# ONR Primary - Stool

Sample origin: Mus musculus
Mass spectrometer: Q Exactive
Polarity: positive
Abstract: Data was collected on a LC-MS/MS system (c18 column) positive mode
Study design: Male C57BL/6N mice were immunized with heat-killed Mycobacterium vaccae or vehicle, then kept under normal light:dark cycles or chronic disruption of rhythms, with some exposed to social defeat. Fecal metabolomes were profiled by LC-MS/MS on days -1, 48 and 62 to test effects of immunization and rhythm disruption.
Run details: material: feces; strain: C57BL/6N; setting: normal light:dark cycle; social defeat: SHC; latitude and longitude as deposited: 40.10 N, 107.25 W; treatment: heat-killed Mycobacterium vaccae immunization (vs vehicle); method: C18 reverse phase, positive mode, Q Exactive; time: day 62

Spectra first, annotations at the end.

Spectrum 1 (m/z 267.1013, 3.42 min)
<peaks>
• 85.043   30
• 107.049   123 = C7H7O+
• 145.064   36 = C10H9O+
• 173.059   35 = C11H9O2+ (C6H6O lost)
• 193.102   45 = C15H13+ (C2H2O3 lost)
• 207.081   167 = C15H11O+ (C2H4O2 lost)
• 210.067   28
• 212.750   32
• 221.096   327 = C16H13O+ (CH2O2 lost)
• 222.101   28
• 225.091   277 = C15H13O2+ (C2H2O lost)
• 239.107   34 = C16H15O2+ (CO lost)
• 249.091   571 = C17H13O2+ (H2O lost)
• 249.148   46
• 250.094   47
• 257.712   35
• 267.101   999 = C17H15O3+ precursor
</peaks>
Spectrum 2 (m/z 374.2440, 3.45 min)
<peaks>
• 77.940   58
• 102.055   58 = C4H8NO2+
• 110.071   129 = C5H8N3+
• 111.063   49
• 142.935   53
• 156.077   811 = C6H10N3O2+
• 219.175   999 = C15H23O+
• 241.991   61
• 276.019   58
• 350.182   59
</peaks>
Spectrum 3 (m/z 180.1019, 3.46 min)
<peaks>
• 83.957   26
• 119.086   32 = C9H11+ (CH3NO2 lost)
• 120.081   159 = C8H10N+ (C2H4O2 lost)
• 121.089   41 = C8H11N+•
• 134.012   34
• 136.112   42 = C9H14N+ (CO2 lost)
• 138.091   154 = C8H12NO+ (C2H2O lost)
• 156.970   32
• 162.092   51 = C10H12NO+ (H2O lost)
• 180.102   999 = C10H14NO2+ precursor
</peaks>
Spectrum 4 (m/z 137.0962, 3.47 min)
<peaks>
• 55.055   54 = C4H7+ (C5H6O lost)
• 67.055   562 = C5H7+ (C4H6O lost)
• 77.103   44
• 79.055   93 = C6H7+ (C3H6O lost)
• 81.034   43 = C5H5O+ (C4H8 lost)
• 81.070   211 = C6H9+ (C3H4O lost)
• 84.975   43
• 91.054   91 = C7H7+ (C2H6O lost)
• 93.070   71 = C7H9+ (C2H4O lost)
• 95.049   84 = C6H7O+ (C3H6 lost)
• 95.086   256 = C7H11+ (C2H2O lost)
• 99.953   43
• 107.085   40 = C8H11+ (CH2O lost)
• 109.065   54 = C7H9O+ (C2H4 lost)
• 109.101   523 = C8H13+ (CO lost)
• 113.979   40
• 122.036   75
• 137.096   999 = C9H13O+ precursor
</peaks>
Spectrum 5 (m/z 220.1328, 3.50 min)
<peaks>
• 55.055   21
• 72.081   293 = C4H10N+
• 107.049   30
• 121.065   416 = C8H9O+ (C5H9NO lost)
• 149.060   999 = C9H9O2+ (C4H9N lost)
• 220.134   908 = C13H18NO2+ precursor
</peaks>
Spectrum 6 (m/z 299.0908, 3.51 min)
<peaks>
• 107.049   999 = C7H7O+
• 108.053   32
• 145.065   20
• 147.044   31
• 161.059   54 = C10H9O2+
• 187.040   66 = C11H7O3+
• 193.049   36
• 205.051   25
• 207.081   27
• 211.075   21
• 225.091   27
• 239.071   213 = C15H11O3+ (C2H4O2 lost)
• 253.086   276 = C16H13O3+ (CH2O2 lost)
• 281.082   153 = C17H13O4+ (H2O lost)
• 299.092   29 = C17H15O5+ precursor
</peaks>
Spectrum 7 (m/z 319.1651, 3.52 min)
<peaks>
• 95.086   22
• 114.066   23
• 124.076   37
• 126.092   32
• 148.076   942 = C9H10NO+
• 149.081   25
• 166.086   999 = C9H12NO2+
• 167.090   34
• 194.081   595 = C10H12NO3+
• 231.150   31
• 231.938   22
• 273.130   25
• 273.160   277 = C16H21N2O2+ (CH2O2 lost)
• 274.164   24
• 301.154   120 = C17H21N2O3+ (H2O lost)
• 304.792   23
• 319.166   24 = C17H23N2O4+ precursor
</peaks>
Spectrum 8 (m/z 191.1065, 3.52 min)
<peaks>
• 67.055   59 = C5H7+
• 79.054   63 = C6H7+
• 81.070   62 = C6H9+
• 91.054   66 = C7H7+
• 93.070   92 = C7H9+ (C5H6O2 lost)
• 97.065   36 = C6H9O+ (C6H6O lost)
• 107.085   74 = C8H11+ (C4H4O2 lost)
• 117.070   69 = C9H9+ (C3H6O2 lost)
• 119.085   77 = C9H11+ (C3H4O2 lost)
• 121.101   111 = C9H13+ (C3H2O2 lost)
• 131.086   186 = C10H11+ (C2H4O2 lost)
• 135.117   112 = C10H15+ (C2O2 lost)
• 145.101   307 = C11H13+ (CH2O2 lost)
• 149.096   39 = C10H13O+ (C2H2O lost)
• 155.085   34 = C12H11+ (2 H2O lost)
• 163.112   547 = C11H15O+ (CO lost)
• 173.096   247 = C12H13O+ (H2O lost)
• 191.107   999 = C12H15O2+ precursor
</peaks>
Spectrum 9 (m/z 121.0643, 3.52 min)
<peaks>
• 53.039   114 = C4H5+ (C4H4O lost)
• 55.055   23
• 62.929   16
• 67.055   27 = C5H7+ (C3H2O lost)
• 70.942   22
• 79.054   167 = C6H7+ (C2H2O lost)
• 91.054   400 = C7H7+ (CH2O lost)
• 92.057   16
• 93.070   682 = C7H9+ (CO lost)
• 95.049   35 = C6H7O+ (C2H2 lost)
• 97.008   79
• 103.054   392 = C8H7+ (H2O lost)
• 105.070   58
• 116.966   53
• 121.065   999 = C8H9O+ precursor
</peaks>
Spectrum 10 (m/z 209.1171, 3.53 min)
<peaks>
• 50.953   61
• 58.938   58
• 79.927   68
• 81.070   140 = C6H9+
• 99.044   73 = C5H7O2+
• 111.044   298 = C6H7O2+ (C6H10O lost)
• 111.080   64 = C7H11O+ (C5H6O2 lost)
• 121.101   69 = C9H13+ (C3H4O3 lost)
• 125.060   87 = C7H9O2+ (C5H8O lost)
• 131.085   65 = C10H11+ (C2H6O3 lost)
• 149.060   97 = C9H9O2+ (C3H8O lost)
• 149.096   243 = C10H13O+ (C2H4O2 lost)
• 150.930   57
• 163.112   274 = C11H15O+ (CH2O2 lost)
• 173.095   111 = C12H13O+ (2 H2O lost)
• 191.107   586 = C12H15O2+ (H2O lost)
• 209.117   999 = C12H17O3+ precursor
</peaks>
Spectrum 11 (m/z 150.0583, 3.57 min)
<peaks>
• 56.050   855 = C3H6N+ (C2H6O2S lost)
• 61.011   491 = C2H5S+ (C3H7NO2 lost)
• 74.060   76 = C3H8NO+ (C2H4OS lost)
• 79.055   64
• 81.070   88
• 87.026   79 = C4H7S+ (CH5NO2 lost)
• 93.070   130
• 102.055   108 = C4H8NO2+ (CH4S lost)
• 104.053   999 = C4H10NS+ (CH2O2 lost)
• 107.086   92
• 133.032   559 = C5H9O2S+ (NH3 lost)
• 150.056   60
</peaks>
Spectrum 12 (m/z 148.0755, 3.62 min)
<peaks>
• 55.018   25 = C3H3O+ (C6H7N lost)
• 65.039   29 = C5H5+ (C4H5NO lost)
• 82.902   32
• 84.045   38 = C4H6NO+ (C5H4 lost)
• 84.081   124
• 91.054   105 = C7H7+ (C2H3NO lost)
• 93.070   150 = C7H9+ (C2HNO lost)
• 105.070   209 = C8H9+ (HNCO lost)
• 106.065   311 = C7H8N+ (C2H2O lost)
• 119.086   257
• 120.081   64 = C8H10N+ (CO lost)
• 125.006   28
• 131.085   39
• 136.161   29
• 148.076   999 = C9H10NO+ precursor
</peaks>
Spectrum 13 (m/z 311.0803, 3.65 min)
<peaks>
• 68.050   64
• 92.050   77 = C6H6N+
• 108.044   408 = C6H6NO+
• 110.060   19 = C6H8NO+
• 127.050   28 = C5H7N2O2+
• 154.061   40 = C6H8N3O2+
• 155.069   47
• 156.012   690 = C6H6NO2S+
• 156.077   861 = C6H10N3O2+
• 157.080   20
• 173.059   28
• 218.023   136 = C6H8N3O4S+ (C6H7N lost)
• 230.080   40
• 245.103   182 = C12H13N4O2+ (H2O2S lost)
• 311.081   999 = C12H15N4O4S+ precursor
</peaks>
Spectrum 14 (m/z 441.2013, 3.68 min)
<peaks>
• 89.108   39
• 145.029   216 = C9H5O2+
• 177.055   999 = C10H9O3+ feruloyl acylium
• 178.058   43
• 248.128   21 = C14H18NO3+ from *CCCCNC(=O)C=Cc1ccc(O)c(OC)c1
• 265.155   310 = C14H21N2O3+ from *NCCCCNC(=O)C=Cc1ccc(O)c(OC)c1
</peaks>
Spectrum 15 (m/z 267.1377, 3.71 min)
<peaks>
• 107.049   999 = C7H7O+
• 121.065   91 = C8H9O+
• 133.065   342 = C9H9O+
• 135.081   21
• 145.065   21
• 147.080   188 = C10H11O+
• 159.080   119 = C11H11O+
• 161.097   28
• 173.096   65 = C12H13O+ (C6H6O lost)
• 267.138   338 = C18H19O2+ precursor
</peaks>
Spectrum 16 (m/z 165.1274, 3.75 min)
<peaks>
• 81.070   217 = C6H9+ (C5H8O lost)
• 83.049   57 = C5H7O+ (C6H10 lost)
• 91.054   56 = C7H7+ (C4H10O lost)
• 93.070   173 = C7H9+ (C4H8O lost)
• 95.049   74 = C6H7O+ (C5H10 lost)
• 95.086   74 = C7H11+ (C4H6O lost)
• 105.070   258 = C8H9+ (C3H8O lost)
• 106.065   54
• 107.086   329 = C8H11+ (C3H6O lost)
• 109.065   204 = C7H9O+ (C4H8 lost)
• 119.086   252 = C9H11+ (C2H6O lost)
• 120.081   68
• 121.101   335 = C9H13+ (C2H4O lost)
• 123.081   200 = C8H11O+ (C3H6 lost)
• 127.075   72
• 142.967   89
• 147.117   718 = C11H15+ (H2O lost)
• 165.128   999 = C11H17O+ precursor
</peaks>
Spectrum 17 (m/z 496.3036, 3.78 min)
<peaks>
• 86.097   128 = C5H12N+
• 104.107   216 = C5H14NO+
• 125.000   55 = C2H6O4P+
• 184.074   999 = C5H15NO4P+
• 478.294   51 = C23H45NO7P+ (H2O lost)
</peaks>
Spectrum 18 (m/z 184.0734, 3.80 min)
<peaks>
• 60.081   49 = C3H10N+
• 65.913   36
• 84.960   44
• 86.097   548 = C5H12N+ (H3PO4 lost)
• 125.000   340 = C2H6O4P+ (C3H9N lost)
• 130.969   40
• 184.073   999 = C5H15NO4P+ precursor
</peaks>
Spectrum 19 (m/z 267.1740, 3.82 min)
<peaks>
• 81.070   83 = C6H9+
• 95.086   75 = C7H11+
• 143.086   48 = C11H11+
• 167.086   58 = C13H11+
• 169.101   135 = C13H13+ (C6H10O lost)
• 173.096   117 = C12H13O+ (C7H10 lost)
• 181.102   76 = C14H13+ (C5H10O lost)
• 183.117   57 = C14H15+ (C5H8O lost)
• 187.112   110 = C13H15O+ (C6H8 lost)
• 197.096   105 = C14H13O+ (C5H10 lost)
• 199.112   48 = C14H15O+ (C5H8 lost)
• 207.117   70 = C16H15+ (C3H8O lost)
• 209.132   164 = C16H17+ (C3H6O lost)
• 210.140   82
• 211.112   999 = C15H15O+ (C4H8 lost)
• 225.128   128 = C16H17O+ (C3H6 lost)
• 249.165   139 = C19H21+ (H2O lost)
• 267.174   631 = C19H23O+ precursor
</peaks>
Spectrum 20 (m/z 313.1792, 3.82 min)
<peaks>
• 81.070   27
• 84.081   26
• 95.086   27
• 173.096   97 = C12H13O+
• 181.101   30
• 187.112   87 = C13H15O+
• 197.095   29
• 209.133   135 = C16H17+
• 211.112   480 = C15H15O+
• 212.115   21
• 225.129   32
• 249.165   87 = C19H21+ (CH2O2 + H2O lost)
• 267.174   999 = C19H23O+ (CH2O2 lost)
• 268.178   75
• 288.352   20
• 313.181   47 = C20H25O3+ precursor
</peaks>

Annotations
1 (267.1013): Composition C17H15O3+; not identified further.
2 (374.2440): Likely formula C21H31N3O3 ([M+H]+, ion C21H32N3O3+).
Candidates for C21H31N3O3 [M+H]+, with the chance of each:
- CC(C)(C)c1cc(CNC(Cc2cnc[nH]2)C(=O)O)cc(C(C)(C)C)c1O (in silico): 20%
- none of these: 80%
3 (180.1019): Composition C10H14NO2+; not identified further.
4 (137.0962): Composition C9H13O+; not identified further.
5 (220.1328): Composition C13H18NO2+; not identified further.
6 (299.0908): Composition C17H15O5+; not identified further.
7 (319.1651): Likely formula C17H22N2O4 ([M+H]+, ion C17H23N2O4+).
8 (191.1065): Composition C12H15O2+; not identified further.
9 (121.0643): Composition C8H9O+; not identified further.
10 (209.1171): Composition C12H17O3+; not identified further.
Candidates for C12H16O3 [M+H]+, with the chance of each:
- Oudenone, CCCC1CCC(=C2C(=O)CCC2=O)O1: 11%
- 9-hydroxy-8-oxatricyclo[7.3.1.02,7]tridec-2(7)-en-3-one, O=C1CCCC2=C1C1CCCC(O)(C1)O2: 3%
- none of these: 86%
11 (150.0583): Level 2: Methionine | C5H11NO2S | [M+H]+ | CSCCC(N)C(=O)O
12 (148.0755): Composition C9H10NO+; not identified further.
13 (311.0803): [M+H]+, C12H14N4O4S, COc1cc(NS(=O)(=O)c2ccc(N)cc2)nc(OC)n1, Sulfadimethoxine [level 2] Could also be Sulfadoxine (COc1ncnc(NS(=O)(=O)c2ccc(N)cc2)c1OC).
14 (441.2013): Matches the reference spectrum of Diferuloyl putrescine. Formula C24H28N2O6, ion [M+H]+, structure O=C(C=Cc1ccc(O)c(OC)c1)NCCCCNC(=O)C=Cc1ccc(O)c(OC)c1.
15 (267.1377): Composition C18H19O2+; not identified further.
16 (165.1274): Composition C11H17O+; not identified further.
17 (496.3036): Lipid PC 15:0 (C23H46NO8P, [M+H]+); chains and positions are not fixed.
18 (184.0734): Composition C5H15NO4P+; not identified further. May be an in-source fragment.
19 (267.1740): Composition C19H23O+; not identified further.
20 (313.1792): Composition C20H25O3+; not identified further.
